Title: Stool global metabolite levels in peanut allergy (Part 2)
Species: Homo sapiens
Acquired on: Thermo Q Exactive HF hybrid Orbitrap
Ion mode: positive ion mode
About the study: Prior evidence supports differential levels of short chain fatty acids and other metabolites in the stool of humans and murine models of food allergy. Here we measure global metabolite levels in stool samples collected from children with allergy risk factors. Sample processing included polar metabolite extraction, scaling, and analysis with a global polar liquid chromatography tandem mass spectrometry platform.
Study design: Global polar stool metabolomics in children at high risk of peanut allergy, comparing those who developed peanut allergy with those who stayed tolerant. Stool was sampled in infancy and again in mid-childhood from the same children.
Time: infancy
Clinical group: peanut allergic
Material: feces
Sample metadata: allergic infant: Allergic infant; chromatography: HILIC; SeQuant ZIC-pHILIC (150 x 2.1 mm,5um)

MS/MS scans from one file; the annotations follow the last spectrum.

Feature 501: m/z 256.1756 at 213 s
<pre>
{89.0604, 62} = C4H9O2+ (piece *CCOCCO)
{133.0861, 55} = C6H13O3+ (piece *CCOCCOCCO)
{151.0965, 7} = C6H15O4+ (piece *OCCOCCOCCO)
{177.1123, 10} = C8H17O4+ (piece *CCOCCOCCOCCO)
{195.1225, 4} = C8H19O5+ (piece *OCCOCCOCCOCCO)
{239.1492, 100} = C10H23O6+ loss of NH3
</pre>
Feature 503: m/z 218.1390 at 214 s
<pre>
{68.0505, 3}
{80.0504, 4}
{82.0657, 4} = C5H8N+
{84.0451, 4}
{86.0608, 8} = C4H8NO+
{100.0761, 7} = C5H10NO+
{112.0761, 34} = C6H10NO+
{114.0918, 17} = C6H12NO+
{130.0864, 12} = C6H12NO2+ loss of C4H8O2
{132.0655, 6} = C5H10NO3+ loss of C5H10O
{158.0813, 14} = C7H12NO3+ loss of C3H8O
{172.1333, 100} = C9H18NO2+ loss of CH2O2
{218.1388, 44} = precursor
</pre>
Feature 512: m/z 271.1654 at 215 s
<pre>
{55.0551, 5} = C4H7+
{56.0505, 4}
{70.0660, 7} = C4H8N+
{71.0738, 5}
{108.0815, 4} = C7H10N+
{110.0969, 8} = C7H12N+
{112.0762, 12} = C6H10NO+
{116.0711, 11} = C5H10NO2+
{128.1073, 100} = C7H14NO+
{271.1654, 45} = precursor
</pre>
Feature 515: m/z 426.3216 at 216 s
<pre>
{67.0551, 5} = C5H7+
{79.0549, 5} = C6H7+
{81.0707, 5} = C6H9+
{91.0551, 6} = C7H7+
{93.0705, 5} = C7H9+
{105.0704, 8} = C8H9+
{119.0858, 6} = C9H11+
{145.1011, 5} = C11H13+
{239.1791, 5}
{337.2530, 6} = C24H33O+ loss of H11NO4
{355.2633, 100} = C24H35O2+ loss of H9NO3
{373.2737, 74} = C24H37O3+ loss of 2 H2O + NH3
{391.2845, 11}
{426.3218, 60} = precursor
</pre>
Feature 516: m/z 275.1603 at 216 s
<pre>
{55.0551, 4}
{56.0504, 3}
{70.0659, 4}
{71.0737, 5}
{108.0812, 4}
{110.0968, 7} = C7H12N+
{128.1073, 100} = C7H14NO+
{142.1228, 12} = C8H16NO+
{275.1603, 29} = precursor
</pre>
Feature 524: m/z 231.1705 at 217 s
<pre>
{55.0551, 14} = C4H7+
{69.0708, 3}
{72.0816, 100} = C4H10N+
{86.0971, 36} = C5H12N+
{114.0916, 4}
{128.1072, 26}
{132.1021, 6} = C6H14NO2+ loss of C5H9NO
{185.1649, 4} = C10H21N2O+ loss of CH2O2
{231.1702, 15} = precursor
</pre>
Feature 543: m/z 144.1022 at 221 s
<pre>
{68.0504, 8} = C4H6N+ loss of C3H8O2
{72.0455, 13}
{73.0529, 9}
{74.0608, 15} = C3H8NO+ loss of C4H6O
{82.0660, 9} = C5H8N+ loss of C2H6O2
{84.0815, 100} = C5H10N+ loss of C2H4O2
{86.0606, 7} = C4H8NO+ loss of C3H6O
{87.0683, 8}
{98.0606, 30} = C5H8NO+ loss of C2H6O
{98.0968, 6} = C6H12N+ loss of CH2O2
{108.0812, 7} = C7H10N+ loss of 2 H2O
{113.0297, 4}
{126.0917, 48} = C7H12NO+ loss of H2O
{144.1020, 81} = precursor
</pre>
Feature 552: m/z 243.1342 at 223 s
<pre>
{69.0706, 12} = C5H9+
{83.0612, 7} = C4H7N2+
{84.0451, 53} = C4H6NO+
{97.0656, 7} = C6H9O+
{101.0716, 6} = C4H9N2O+
{114.0918, 13} = C6H12NO+
{129.0661, 22} = C5H9N2O2+
{130.0501, 100} = C5H8NO3+
{147.0766, 27} = C5H11N2O3+ loss of C6H8O
{226.1072, 10} = C11H16NO4+ loss of NH3
{243.1341, 17} = precursor
</pre>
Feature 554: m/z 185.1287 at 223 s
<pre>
{70.0659, 4} = C4H8N+
{85.0148, 2}
{85.0764, 4} = C4H9N2+
{86.0970, 2} = C5H12N+ loss of C4H5NO2
{98.0607, 14} = C5H8NO+ loss of C4H9NO
{100.0764, 2} = C5H10NO+ loss of C4H7NO
{109.0766, 11} = C6H9N2+ loss of C3H8O2
{110.0843, 5}
{125.1075, 12} = C7H13N2+ loss of C2H4O2
{126.0917, 38} = C7H12NO+ loss of C2H5NO
{143.1181, 7} = C7H15N2O+ loss of C2H2O
{167.0536, 5}
{167.1189, 7} = C9H15N2O+ loss of H2O
{185.1288, 100} = precursor
</pre>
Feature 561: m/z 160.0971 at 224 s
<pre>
{61.0116, 17}
{70.0660, 22} = C4H8N+ loss of C3H6O3
{72.0452, 22} = C3H6NO+ loss of C4H8O2
{73.0529, 13}
{82.0659, 11} = C5H8N+ loss of C2H6O3
{98.0607, 27} = C5H8NO+ loss of C2H6O2
{100.0763, 29} = C5H10NO+ loss of C2H4O2
{112.0762, 73} = C6H10NO+ loss of CH4O2
{114.0378, 26}
{114.0916, 11} = C6H12NO+ loss of CH2O2
{124.0763, 10} = C7H10NO+ loss of 2 H2O
{130.0866, 88} = C6H12NO2+ loss of CH2O
{142.0865, 100} = C7H12NO2+ loss of H2O
{160.0970, 38} = precursor
</pre>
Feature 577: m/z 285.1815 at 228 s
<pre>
{69.0344, 4} = C4H5O+
{69.0707, 5} = C5H9+
{70.0660, 5} = C4H8N+
{74.0611, 5} = C3H8NO+
{86.0608, 6} = C4H8NO+
{142.1229, 100} = C8H16NO+
{285.1811, 39} = precursor
</pre>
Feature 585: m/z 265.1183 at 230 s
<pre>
{72.0816, 22}
{83.0611, 5} = C4H7N2+
{84.0451, 47} = C4H6NO+
{91.0549, 34} = C7H7+ benzyl/tropylium
{101.0716, 3} = C4H9N2O+
{120.0814, 6}
{129.0660, 16} = C5H9N2O2+
{130.0501, 100} = C5H8NO3+ (piece *C(CCC(=N)O)C(=O)O)
{136.0758, 14} = C8H10NO+ (piece *N=C(O)Cc1ccccc1)
{147.0767, 17} = C5H11N2O3+
{166.0862, 5}
{247.1080, 3} = C13H15N2O3+ loss of H2O
{248.0924, 7} = C13H14NO4+ loss of NH3
{265.1173, 14} = precursor
</pre>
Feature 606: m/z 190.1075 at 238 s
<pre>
{68.0503, 7} = C4H6N+
{72.0814, 10} = C4H10N+
{98.0606, 38} = C5H8NO+ loss of C3H8O3
{100.0759, 11} = C5H10NO+ loss of C3H6O3
{116.0495, 8}
{116.0706, 4}
{142.1231, 15}
{143.1268, 3}
{144.0656, 100} = C6H10NO3+ loss of C2H6O
{144.1019, 18} = C7H14NO2+ loss of CH2O2
{144.1289, 14}
{148.0968, 4} = C6H14NO3+ loss of C2H2O
{162.0552, 40}
{190.1077, 7} = precursor
</pre>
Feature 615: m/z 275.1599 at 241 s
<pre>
{56.0504, 5} = C3H6N+
{70.0659, 9} = C4H8N+
{71.0738, 4}
{108.0813, 4} = C7H10N+
{110.0971, 5} = C7H12N+
{112.0759, 9} = C6H10NO+
{114.0374, 6}
{116.0711, 8} = C5H10NO2+
{128.1073, 100} = C7H14NO+
{130.0867, 18} = C6H12NO2+
{142.1230, 6} = C8H16NO+
{257.0970, 4}
{257.1497, 14} = C12H21N2O4+ loss of H2O
{275.1605, 35} = precursor
</pre>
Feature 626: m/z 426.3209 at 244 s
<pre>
{67.0551, 5} = C5H7+
{81.0707, 6} = C6H9+
{91.0549, 8} = C7H7+
{93.0707, 5} = C7H9+
{95.0860, 5} = C7H11+
{105.0705, 10} = C8H9+
{119.0860, 7} = C9H11+
{145.1012, 7} = C11H13+
{239.1794, 5}
{337.2523, 6} = C24H33O+ loss of H11NO4
{355.2633, 100} = C24H35O2+ loss of H9NO3
{373.2739, 66} = C24H37O3+ loss of 2 H2O + NH3
{391.2834, 8}
{426.3218, 47} = precursor
</pre>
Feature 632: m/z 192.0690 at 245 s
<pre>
{56.0504, 38} = C3H6N+
{58.9312, 4}
{61.0115, 41} = C2H5S+
{77.9376, 4}
{81.9969, 4}
{98.0606, 50} = C5H8NO+ loss of C2H6O2S
{102.0553, 5} = C4H8NO2+ loss of C3H6OS
{104.0533, 75} = C4H10NS+ loss of C3H4O3
{133.0323, 19} = C5H9O2S+ loss of C2H5NO
{144.0657, 100} = C6H10NO3+ loss of CH4S
{146.0630, 28} = C6H12NOS+ loss of CH2O2
{150.0584, 62} = C5H12NO2S+ loss of C2H2O
{174.0579, 4}
{174.1492, 6}
</pre>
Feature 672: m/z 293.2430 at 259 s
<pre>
{59.0501, 5} = C3H7O+
{84.0815, 8} = C5H10N+
{142.1231, 4} = C8H16NO+
{160.1334, 100} = C8H18NO2+ (piece *CCN(CC(C)O)CC(C)O)
{293.2437, 60} = precursor
</pre>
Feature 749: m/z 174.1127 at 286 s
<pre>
{70.0659, 3}
{71.0738, 3}
{108.0813, 4}
{110.0969, 6} = C7H12N+ loss of CH2O2 + H2O
{128.1073, 100} = C7H14NO+ loss of CH2O2
{174.1127, 11} = precursor
</pre>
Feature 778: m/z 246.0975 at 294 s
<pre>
{53.0397, 6}
{84.0452, 27} = C4H6NO+
{85.0294, 8} = C4H5O2+
{96.0456, 8}
{98.0608, 8} = C5H8NO+
{108.0450, 12} = C6H6NO+
{126.0553, 100} = C6H8NO2+
{138.0549, 23} = C7H8NO2+
{168.0657, 66} = C8H10NO3+ loss of C2H6O3
{186.0773, 5} = C8H12NO4+ loss of C2H4O2
{228.0872, 5} = C10H14NO5+ loss of H2O
{246.0985, 11} = precursor
</pre>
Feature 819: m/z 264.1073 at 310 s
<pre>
{70.0662, 10} = C4H8N+
{84.0452, 29} = C4H6NO+
{96.0449, 15} = C5H6NO+
{108.0453, 12} = C6H6NO+
{116.0705, 14} = C5H10NO2+
{120.0811, 16} = C8H10N+
{121.0852, 13} = C5H13O3+
{126.0553, 100} = C6H8NO2+
{138.0550, 48} = C7H8NO2+
{168.0656, 74} = C8H10NO3+ loss of C2H8O4
{186.0766, 13} = C8H12NO4+ loss of C2H6O3
{204.0865, 22} = C8H14NO5+ loss of C2H4O2
{218.1395, 11}
{246.0973, 15} = C10H16NO6+ loss of H2O
</pre>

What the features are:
501 (256.1756): Best structure, with high confidence: pentaethylene glycol, OCCOCCOCCOCCOCCO (C10H22O6, [M+NH4]+). Class: Organooxygen compounds.
Structure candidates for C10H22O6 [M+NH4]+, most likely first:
  pentaethylene glycol, OCCOCCOCCOCCOCCO 91%
  not listed 9%
503 (218.1390): Composition C10H20NO4+; not identified further. Class: Carboxylic acids and derivatives.
512 (271.1654): C13H23N2O4+; most likely C13H22N2O4 as [M+H]+. No structure assigned. Class: Carboxylic acids and derivatives.
515 (426.3216): C24H40O5, seen as [M+NH4]+. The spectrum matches cholic acid, CC(CCC(=O)O)C1CCC2C3C(O)CC4CC(O)CCC4(C)C3CC(O)C12C (MSI level 2). Class: Lipids and lipid-like molecules > Steroids and steroid derivatives.
516 (275.1603): C12H23N2O5+; most likely C12H22N2O5 as [M+H]+. No structure assigned. Class: Carboxylic acids and derivatives.
524 (231.1705): Level 3: C11H22N2O3 | [M+H]+ | ValylIsoleucine or isomer | CCC(C)C(NC(=O)C(N)C(C)C)C(=O)O. Class: Organic acids and derivatives / Carboxylic acids and derivatives.
543 (144.1022): Composition C7H14NO2+; not identified further.
552 (243.1342): C11H19N2O4+; most likely C11H18N2O4 as [M+H]+. No structure assigned. Class: Carboxylic acids and derivatives.
554 (185.1287): Composition C9H17N2O2+; not identified further.
561 (160.0971): C7H14NO3+; most likely C7H13NO3 as [M+H]+. No structure assigned.
577 (285.1815): C14H25N2O4+; most likely C14H24N2O4 as [M+H]+. No structure assigned. Class: Carboxylic acids and derivatives.
585 (265.1183): [M+H]+ of Phenylacetylglutamine (C13H16N2O4); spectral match. N=C(O)CCC(N=C(O)Cc1ccccc1)C(=O)O. Compound class: Carboxylic acids and derivatives.
606 (190.1075): Composition C8H16NO4+; not identified further. Class: Carboxylic acids and derivatives.
615 (275.1599): C12H23N2O5+; most likely C12H22N2O5 as [M+H]+. No structure assigned. Class: Carboxylic acids and derivatives.
626 (426.3209): cholic acid, C24H40O5, [M+NH4]+, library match (level 2). SMILES CC(CCC(=O)O)C1CCC2C3C(O)CC4CC(O)CCC4(C)C3CC(O)C12C. (Steroids and steroid derivatives)
632 (192.0690): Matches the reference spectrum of N-acetyl-dl-methionine. Formula C7H13NO3S, ion [M+H]+, structure CSCCC(NC(C)=O)C(=O)O. The spectrum does not separate it from CCCC(=O)NC(CS)C(=O)O. (Organic acids and derivatives / Carboxylic acids and derivatives)
672 (293.2430): C14H32N2O4, seen as [M+H]+. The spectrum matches Edetol, CC(O)CN(CCN(CC(C)O)CC(C)O)CC(C)O (MSI level 2). Class: Organonitrogen compounds.
749 (174.1127): C8H16NO3+; most likely C8H15NO3 as [M+H]+. No structure assigned. Class: Carboxylic acids and derivatives.
Structure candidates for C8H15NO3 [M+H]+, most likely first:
  3-methyl-2-(2-oxopropylamino)butanoic acid, CC(=O)CNC(C(=O)O)C(C)C 44%
  2,6,6-trimethylmorpholine-3-carboxylic acid, CC1OC(C)(C)CNC1C(=O)O 7%
  CC(C=O)NC(C(=O)O)C(C)C 5%
  not listed 44%
778 (246.0975): Composition C10H16NO6+; not identified further. Class: Organooxygen compounds.
819 (264.1073): C10H18NO7+; most likely C10H17NO7 as [M+H]+. No structure assigned. Class: Organooxygen compounds.
Structure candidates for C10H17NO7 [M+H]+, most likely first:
  CC(=O)NC1C(O)OC(COC(C)=O)C(O)C1O 28%
  CC(=O)N(C(C)=O)C1C(O)OC(CO)C(O)C1O 9%
  not listed 63%
